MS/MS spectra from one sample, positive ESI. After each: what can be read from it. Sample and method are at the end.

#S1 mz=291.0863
INTENSE (>25%) | 139.0391 [C7H7O3+] 123.0441 [C7H7O2+]
MODERATE (5-25%) | 291.0866 [C15H15O6+ precursor] 207.0654 [C11H11O4+ (loss of C4H4O2)] 165.0548 [C9H9O3+] 147.0441 [C9H7O2+]
FAINT (<5%) | 161.0599 [C10H9O2+]
-> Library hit: epicatechin; C15H14O6; [M+H]+; Oc1cc(O)c2c(c1)OC(c1ccc(O)c(O)c1)C(O)C2. Alternative with the same formula: 3`,4,4`,5,7-Pentahydroxyflavan (Oc1cc(O)c2c(c1)OC(c1ccc(O)c(O)c1)CC2O). Retention 1.3 min.

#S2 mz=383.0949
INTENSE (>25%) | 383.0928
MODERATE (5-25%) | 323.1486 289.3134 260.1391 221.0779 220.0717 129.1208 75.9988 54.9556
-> Unassigned. Retention 1.4 min.

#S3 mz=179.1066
INTENSE (>25%) | 179.1065 [C11H15O2+ precursor] 161.0960 [C11H13O+ (loss of H2O)] 151.1122 [C10H15O+ (loss of CO)] 151.0757 [C9H11O2+ (loss of C2H4)] 147.0441 137.0963 [C9H13O+ (loss of C2H2O)] 133.1013 [C10H13+ (loss of CH2O2)] 119.0860 [C9H11+ (loss of C2H4O2)] 119.0494 [C8H7O+ (loss of C3H8O)] 109.0648 [C7H9O+ (loss of C4H6O)] 107.0493 [C7H7O+ (loss of C4H8O)] 105.0702 [C8H9+ (loss of C3H6O2)] 91.0545 [C7H7+ (loss of C4H8O2)] 71.0495 [C4H7O+]
MODERATE (5-25%) | 174.9850 161.0601 151.0388 143.0856 [C11H11+ (loss of 2 H2O)] 137.0600 [C8H9O2+ (loss of C3H6)] 135.0808 [C9H11O+ (loss of C2H4O)] 133.0648 [C9H9O+ (loss of C2H6O)] 123.0438 [C7H7O2+ (loss of C4H8)] 121.0652 [C8H9O+ (loss of C3H6O)] 107.0859 [C8H11+ (loss of C3H4O2)] 95.0494 [C6H7O+ (loss of C5H8O)] 93.0699 [C7H9+ (loss of C4H6O2)] 69.0339 [C4H5O+] 56.9654
-> Composition C11H15O2+; not identified further. (p = 1.00). Retention 1.4 min.

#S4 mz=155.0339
INTENSE (>25%) | 155.0340 [C7H7O4+ precursor] 127.0391 [C6H7O3+ (loss of CO)]
MODERATE (5-25%) | 140.0469 131.9742 113.9638 112.0155 109.0648 109.0285 [C6H5O2+ (loss of CH2O2)] 99.0442 [C5H7O2+ (loss of C2O2)] 97.0649 95.0857 95.0492 72.9375 71.0495 [C4H7O+ (loss of C3O3)]
FAINT (<5%) | 81.0700 68.9975 [C3HO2+ (loss of C4H6O2)]
-> C7H7O4+; most likely C7H6O4 as [M+H]+. No structure assigned. (p = 0.95). Retention 1.4 min.

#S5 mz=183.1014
INTENSE (>25%) | 183.1014 [C10H15O3+ precursor] 165.0912 [C10H13O2+ (loss of H2O)] 125.0598 [C7H9O2+ (loss of C3H6O)] 123.0805 [C8H11O+ (loss of C2H4O2)] 99.0442 [C5H7O2+ (loss of C5H8O)]
MODERATE (5-25%) | 155.1068 [C9H15O2+ (loss of CO)] 147.0806 [C10H11O+ (loss of 2 H2O)] 141.0910 [C8H13O2+ (loss of C2H2O)] 137.0962 [C9H13O+ (loss of CH2O2)] 133.0286 127.0755 [C7H11O2+ (loss of C3H4O)] 123.0441 [C7H7O2+ (loss of C3H8O)] 119.0857 [C9H11+ (loss of CH2O2 + H2O)] 97.0650 [C6H9O+ (loss of C4H6O2)] 95.0856 [C7H11+ (loss of C3H4O3)] 95.0493 [C6H7O+ (loss of C4H8O2)] 93.0700 [C7H9+ (loss of C3H6O3)] 81.0701 [C6H9+] 71.0495 [C4H7O+]
FAINT (<5%) | 137.0597 [C8H9O2+ (loss of C2H6O)] 109.1014 [C8H13+ (loss of C2H2O3)] 109.0649 [C7H9O+ (loss of C3H6O2)]
-> Composition C10H15O3+; not identified further. (p = 1.00). Retention 1.4 min.

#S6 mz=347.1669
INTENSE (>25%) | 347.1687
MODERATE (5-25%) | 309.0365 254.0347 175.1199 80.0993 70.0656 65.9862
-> Unassigned. Retention 1.4 min.

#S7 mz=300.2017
INTENSE (>25%) | 283.1753 [C12H27O7+ (loss of NH3)] 133.0861 [C6H13O3+ (*CCOCCOCCO)] 89.0599 [C4H9O2+ (*CCOCCO)]
MODERATE (5-25%) | 177.1123
-> Hexaethylene glycol, OCCOCCOCCOCCOCCOCCO; C12H26O7, [M+NH4]+. No standard was run. Class: Organooxygen compounds. (p = 0.95). Retention 1.5 min.
Chance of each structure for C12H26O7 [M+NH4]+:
- Hexaethylene glycol, OCCOCCOCCOCCOCCOCCO (95%)
- something else (5%)

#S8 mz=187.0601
INTENSE (>25%) | 155.0341 [C7H7O4+ (loss of CH4O)] 127.0391 [C6H7O3+ (loss of C2H4O2)]
MODERATE (5-25%) | 187.0606 [C8H11O5+ precursor] 141.0547 [C7H9O3+ (loss of CH2O2)] 109.0286 [C6H5O2+ (loss of C2H6O3)]
-> C8H11O5+; most likely C8H10O5 as [M+H]+. No structure assigned. (p = 0.97). Retention 1.5 min.
Chance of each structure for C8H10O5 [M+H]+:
- 5,6-dimethoxybenzene-1,2,4-triol, COc1c(O)cc(O)c(O)c1OC (8%)
- 3,6-dimethoxybenzene-1,2,4-triol, COc1cc(O)c(OC)c(O)c1O (in silico) (7%)
- 2,4-dimethoxybenzene-1,3,5-triol, COc1c(O)cc(O)c(OC)c1O (4%)
- 4R-Talactone B, COC(=O)CC1=C(O)C(=O)OC1C (4%)
- something else (77%)

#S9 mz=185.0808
INTENSE (>25%) | 185.0811 [C9H13O4+ precursor] 154.0626 [C8H10O3+•] 153.0548 [C8H9O3+ (loss of CH4O)] 125.0598 [C7H9O2+ (loss of C2H4O2)]
MODERATE (5-25%) | 170.0576 110.0362
FAINT (<5%) | 139.0392 [C7H7O3+ (loss of C2H6O)]
-> 3,4,5-Trimethoxyphenol, C9H12O4, [M+H]+, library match (level 2). SMILES O(C)c1cc(O)cc(OC)c1OC. Retention 1.5 min.

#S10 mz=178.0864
INTENSE (>25%) | 178.0862 [C10H12NO2+ precursor] 160.0759 [C10H10NO+ (loss of H2O)]
MODERATE (5-25%) | 172.9539 154.9419 150.0913 [C9H12NO+ (loss of CO)] 134.0965 [C9H12N+ (loss of CO2)] 132.0805 [C9H10N+ (loss of CH2O2)] 119.0495 [C8H7O+ (loss of C2H5NO)] 58.0656 [C3H8N+] 56.9653
FAINT (<5%) | 147.0445 [C9H7O2+ (loss of CH5N)] 145.0237 132.0895 122.0601 [C7H8NO+ (loss of C3H4O)] 117.0574 91.0541 [C7H7+ (loss of C3H5NO2)] 88.0218
-> Composition C10H12NO2+; not identified further. (p = 0.99). Retention 1.6 min.

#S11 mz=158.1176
INTENSE (>25%) | 158.1178 [C8H16NO2+ precursor] 146.9614 140.1071 [C8H14NO+ (loss of H2O)] 128.9508 125.0026 97.1013 [C7H13+ (loss of CH3NO2)] 95.0856 [C7H11+ (loss of CH5NO2)] 55.9349
MODERATE (5-25%) | 153.9558 135.9456 125.9614 123.0806 [C8H11O+ (loss of H2O + NH3)] 122.0965 [C8H12N+ (loss of 2 H2O)] 112.1121 [C7H14N+ (loss of CH2O2)] 107.9505 106.9921 97.0076 90.9477 88.9686 81.0701 [C6H9+ (loss of C2H7NO2)] 72.9374 56.0500 [C3H6N+] 55.0548 [C4H7+]
FAINT (<5%) | 78.9974 69.0703 [C5H9+ (loss of C3H7NO2)]
-> Composition C8H16NO2+; not identified further. (p = 0.99). Retention 1.6 min.

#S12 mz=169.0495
INTENSE (>25%) | 169.0497 [C8H9O4+ precursor] 141.0547 [C7H9O3+ (loss of CO)] 109.0285 [C6H5O2+ (loss of C2H4O2)]
MODERATE (5-25%) | 154.0262 126.0312 [C6H6O3+•] 111.0441 [C6H7O2+ (loss of C2H2O2)] 81.0337 [C5H5O+ (loss of C3H4O3)]
FAINT (<5%) | 111.0077 [C5H3O3+ (loss of C3H6O)]
-> C8H9O4+; most likely C8H8O4 as [M+H]+. No structure assigned. (p = 0.85). Retention 1.6 min.
Chance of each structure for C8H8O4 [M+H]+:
- 2,6-Dimethoxyquinone, COC1=CC(=O)C=C(OC)C1=O (30%)
- 2,5-Dimethoxy-1,4-benzoquinone, COC1=CC(=O)C(OC)=CC1=O (17%)
- 4,5-dimethoxycyclohexa-3,5-diene-1,2-dione, COC1=CC(=O)C(=O)C=C1OC (9%)
- 3,5-dimethoxycyclohexa-3,5-diene-1,2-dione, COC1=CC(=O)C(=O)C(OC)=C1 (5%)
- something else (39%)

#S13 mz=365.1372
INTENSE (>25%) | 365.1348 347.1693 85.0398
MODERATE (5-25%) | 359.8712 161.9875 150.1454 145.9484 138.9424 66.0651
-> Unknown. Retention 1.6 min.

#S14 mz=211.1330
INTENSE (>25%) | 169.1226 [C10H17O2+ (loss of C2H2O)] 99.0442 [C5H7O2+] 95.0493 [C6H7O+]
MODERATE (5-25%) | 211.1308 [C12H19O3+ precursor] 193.0856 165.0895 153.0914 [C9H13O2+ (loss of C3H6O)] 151.1120 [C10H15O+ (loss of C2H4O2)] 148.1123 135.0808 [C9H11O+ (loss of C3H8O2)] 133.1015 [C10H13+ (loss of C2H6O3)] 123.0807 [C8H11O+ (loss of C4H8O2)] 109.0650 [C7H9O+] 95.0858 [C7H11+] 93.0700 [C7H9+] 84.0811 71.0496 [C4H7O+]
-> Composition C12H19O3+; not identified further. (p = 1.00). Retention 1.7 min.

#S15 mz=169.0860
INTENSE (>25%) | 169.0862 [C9H13O3+ precursor] 141.0547 [C7H9O3+ (loss of C2H4)] 125.0598 [C7H9O2+ (loss of C2H4O)] 123.0805 [C8H11O+ (loss of CH2O2)] 111.0442 [C6H7O2+ (loss of C3H6O)] 109.0285 [C6H5O2+ (loss of C3H8O)] 99.0442 [C5H7O2+ (loss of C4H6O)] 97.0649 [C6H9O+ (loss of C3H4O2)]
MODERATE (5-25%) | 154.0265 151.0755 [C9H11O2+ (loss of H2O)] 151.0392 143.0706 [C7H11O3+ (loss of C2H2)] 126.0312 [C6H6O3+•] 113.0597 [C6H9O2+ (loss of C3H4O)] 109.0649 [C7H9O+ (loss of C2H4O2)] 105.0701 [C8H9+ (loss of CH2O2 + H2O)] 95.0856 [C7H11+ (loss of C2H2O3)] 95.0493 [C6H7O+ (loss of C3H6O2)] 93.0337 [C6H5O+ (loss of C3H8O2)] 81.0702 [C6H9+ (loss of C3H4O3)] 81.0338 [C5H5O+ (loss of C4H8O2)] 71.0496 [C4H7O+ (loss of C5H6O2)] 65.0391 [C5H5+]
FAINT (<5%) | 141.0907 [C8H13O2+ (loss of CO)] 111.0078 [C5H3O3+ (loss of C4H10)] 79.0546 [C6H7+ (loss of C3H6O3)]
-> Composition C9H13O3+; not identified further. (p = 1.00). Retention 1.8 min.

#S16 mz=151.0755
INTENSE (>25%) | 123.0806 [C8H11O+ (loss of CO)]
MODERATE (5-25%) | 151.0755 [C9H11O2+ precursor] 133.0650 [C9H9O+ (loss of H2O)] 109.0649 [C7H9O+ (loss of C2H2O)] 105.0700 [C8H9+ (loss of CH2O2)] 95.0857 [C7H11+ (loss of C2O2)] 81.0701 [C6H9+ (loss of C3H2O2)] 79.0545 [C6H7+ (loss of C3H4O2)] 67.0546 [C5H7+ (loss of C4H4O2)]
FAINT (<5%) | 141.0549 95.0493 [C6H7O+ (loss of C3H4O)]
-> Composition C9H11O2+; not identified further. (p = 1.00). Retention 1.9 min.

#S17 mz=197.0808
INTENSE (>25%) | 179.0705 [C10H11O3+ (loss of H2O)] 151.0392 [C8H7O3+ (loss of C2H6O)] 125.0599 [C7H9O2+ (loss of C3H4O2)] 73.0288 [C3H5O2+]
MODERATE (5-25%) | 197.0810 [C10H13O4+ precursor]
-> Composition C10H13O4+; not identified further. (p = 1.00). Retention 1.9 min.

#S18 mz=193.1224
INTENSE (>25%) | 135.0806 [C9H11O+ (loss of C3H6O)]
MODERATE (5-25%) | 193.1221 [C12H17O2+ precursor] 175.1118 [C12H15O+ (loss of H2O)] 175.0757 165.0911 [C10H13O2+ (loss of C2H4)] 161.0603 151.1118 [C10H15O+ (loss of C2H2O)] 147.1171 [C11H15+ (loss of CH2O2)] 147.0804 [C10H11O+ (loss of C2H6O)] 133.1014 [C10H13+ (loss of C2H4O2)] 133.0649 [C9H9O+ (loss of C3H8O)] 123.0806 [C8H11O+ (loss of C4H6O)] 107.0857 [C8H11+ (loss of C4H6O2)] 105.0697 [C8H9+ (loss of C4H8O2)] 99.0442 [C5H7O2+ (loss of C7H10)] 93.0702 [C7H9+]
FAINT (<5%) | 151.0758 [C9H11O2+ (loss of C3H6)] 119.0855 [C9H11+ (loss of C3H6O2)] 109.0649 [C7H9O+ (loss of C5H8O)] 95.0494 [C6H7O+ (loss of C6H10O)]
-> Composition C12H17O2+; not identified further. (p = 1.00). Retention 1.9 min.

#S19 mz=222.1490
INTENSE (>25%) | 222.1491 [C13H20NO2+ precursor] 136.1122 [C9H14N+ (loss of C4H6O2)] 87.0443 [C4H7O2+]
FAINT (<5%) | 102.0914 [C5H12NO+] 58.0657 [C3H8N+]
-> Composition C13H20NO2+; not identified further. (p = 1.00). Retention 1.9 min.

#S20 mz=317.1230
INTENSE (>25%) | 263.0915 [C14H15O5+ (loss of 3 H2O)] 227.0917 [C11H15O5+ (loss of C3H6O3)] 209.0811 [C11H13O4+] 197.0809 [C10H13O4+] 194.0575 [C10H10O4+•] 185.0813 [C9H13O4+] 182.0577 [C9H10O4+•] 178.0626 [C10H10O3+•] 167.0704 [C9H11O3+] 102.0915
MODERATE (5-25%) | 317.1199 [C14H21O8+ precursor] 281.1019 [C14H17O6+ (loss of 2 H2O)] 251.0915 [C13H15O5+ (loss of CH6O3)] 235.0968 [C13H15O4+ (loss of CH6O4)] 221.0810 [C12H13O4+ (loss of C2H8O4)] 195.0654 [C10H11O4+] 192.0784 181.0861 [C10H13O3+] 170.0574 [C8H10O4+•] 153.0545 [C8H9O3+] 124.1203 115.0391 [C5H7O3+] 103.0947 97.0285 [C5H5O2+] 87.0442 [C4H7O2+] 85.0285 [C4H5O2+] 81.0338 [C5H5O+] 69.0339 [C4H5O+]
-> C14H21O8+; most likely C14H20O8 as [M+H]+. No structure assigned. (p = 0.96). Retention 1.9 min.

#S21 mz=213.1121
INTENSE (>25%) | 167.0705 [C9H11O3+ (loss of C2H6O)] 163.0756 [C10H11O2+ (loss of CH6O2)] 107.0493 [C7H7O+]
MODERATE (5-25%) | 213.1115 [C11H17O4+ precursor] 195.1016 [C11H15O3+ (loss of H2O)] 135.0806 [C9H11O+ (loss of C2H6O3)]
-> Composition C11H17O4+; not identified further. (p = 1.00). Retention 2.0 min.

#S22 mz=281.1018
INTENSE (>25%) | 281.1031 [C14H17O6+ precursor] 263.0918 [C14H15O5+ (loss of H2O)] 235.0968 [C13H15O4+ (loss of CH2O2)] 221.0811 [C12H13O4+ (loss of C2H4O2)] 204.0783 [C12H12O3+•] 81.0338 [C5H5O+]
MODERATE (5-25%) | 251.0918 [C13H15O5+ (loss of CH2O)] 250.0835 248.0682 [C13H12O5+•] 234.0890 [C13H14O4+•] 223.0957 220.0734 [C12H12O4+•] 219.1005 219.0657 [C12H11O4+ (loss of C2H6O2)] 209.0809 [C11H13O4+ (loss of C3H4O2)] 208.0732 207.1018 [C12H15O3+ (loss of C2H2O3)] 206.0576 [C11H10O4+•] 205.0500 [C11H9O4+ (loss of C3H8O2)] 197.0811 [C10H13O4+ (loss of C4H4O2)] 195.1020 [C11H15O3+ (loss of C3H2O3)] 192.0782 [C11H12O3+•] 191.0704 [C11H11O3+ (loss of C3H6O3)] 181.0858 [C10H13O3+] 178.0627 [C10H10O3+•] 176.0832 166.0624 55.0184 [C3H3O+]
-> Composition C14H17O6+; not identified further. (p = 0.99). Retention 2.0 min.

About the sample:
Organism or sample type: Homo sapiens
Mass spectrometer: Q Exactive
Preparation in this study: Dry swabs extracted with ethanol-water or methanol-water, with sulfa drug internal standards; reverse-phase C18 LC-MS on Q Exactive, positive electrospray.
Treatment: bacteriophage therapy with antibiotics
Time: day 2
Method: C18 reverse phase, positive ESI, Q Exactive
Extract: ethanol-water (1:1)
Clinical group: Staphylococcus aureus device infection
Material: skin swab
Project: Bacteriophage
Repository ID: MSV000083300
